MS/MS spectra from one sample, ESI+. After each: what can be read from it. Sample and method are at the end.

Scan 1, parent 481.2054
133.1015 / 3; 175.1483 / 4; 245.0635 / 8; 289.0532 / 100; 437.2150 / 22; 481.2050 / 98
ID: Likely formula C22H34O10 ([M+Na]+, ion C22H34NaO10+). (p = 0.98). Elutes at 327 s.
Assigned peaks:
- 481.2050 C22H34NaO10+ precursor
- 437.2150 C21H34NaO8+
- 289.0532 C9H14NaO9+
- 245.0635 C8H14NaO7+

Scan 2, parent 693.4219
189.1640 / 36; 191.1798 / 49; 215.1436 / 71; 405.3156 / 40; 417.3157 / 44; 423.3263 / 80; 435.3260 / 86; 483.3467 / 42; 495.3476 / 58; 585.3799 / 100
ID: The ion is C38H61O11+. (p = 1.00). Elutes at 327 s.
Assigned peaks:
- 585.3799 C35H53O7+
- 495.3476 C32H47O4+
- 483.3467 C31H47O4+
- 435.3260 C30H43O2+
- 423.3263 C29H43O2+
- 405.3156 C29H41O+
- 215.1436 C15H19O+
- 191.1798 C14H23+

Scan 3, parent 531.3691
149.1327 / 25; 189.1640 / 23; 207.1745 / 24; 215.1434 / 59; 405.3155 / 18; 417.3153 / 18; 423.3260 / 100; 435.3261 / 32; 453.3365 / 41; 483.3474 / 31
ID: The ion is C32H51O6+. Class: Prenol lipids. (p = 0.99). Elutes at 327 s.
Assigned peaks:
- 483.3474 C31H47O4+
- 453.3365 C30H45O3+
- 435.3261 C30H43O2+
- 423.3260 C29H43O2+
- 417.3153 C30H41O+
- 405.3155 C29H41O+
- 215.1434 C15H19O+
- 207.1745 C14H23O+

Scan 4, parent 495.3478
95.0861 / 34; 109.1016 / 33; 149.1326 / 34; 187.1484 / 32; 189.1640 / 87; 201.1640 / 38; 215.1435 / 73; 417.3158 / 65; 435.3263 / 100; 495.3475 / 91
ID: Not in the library, but it fragments like 2a-Acetoxy-3,22-stictandione (CC(=O)OC1CC2(C)C(CCC3(C)C2CCC2C4(C)CCC(C)(C)C(=O)C4CCC23C)C(C)(C)C1=O) offset by -4.0313 = -H4. So [M+H]+ of C32H46O4. The link is tentative. May be an in-source fragment of scan 2. Elutes at 327 s.
Assigned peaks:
- 495.3475 C32H47O4+ precursor
- 435.3263 C30H43O2+
- 417.3158 C30H41O+
- 215.1435 C15H19O+
- 109.1016 C8H13+
- 95.0861 C7H11+

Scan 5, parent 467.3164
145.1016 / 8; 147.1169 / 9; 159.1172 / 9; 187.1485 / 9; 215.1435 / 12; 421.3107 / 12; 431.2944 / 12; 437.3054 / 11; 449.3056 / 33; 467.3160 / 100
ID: The ion is C30H43O4+. (p = 1.00). Elutes at 327 s.
Assigned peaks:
- 467.3160 C30H43O4+ precursor
- 449.3056 C30H41O3+
- 437.3054 C29H41O3+
- 431.2944 C30H39O2+
- 421.3107 C29H41O2+
- 215.1435 C15H19O+
- 145.1016 C11H13+

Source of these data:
Sample origin: Jeffersonia diphylla
Mass spectrometer: Orbitrap Fusion
Setting: botanical garden, adult live plants
Material: leaf
Data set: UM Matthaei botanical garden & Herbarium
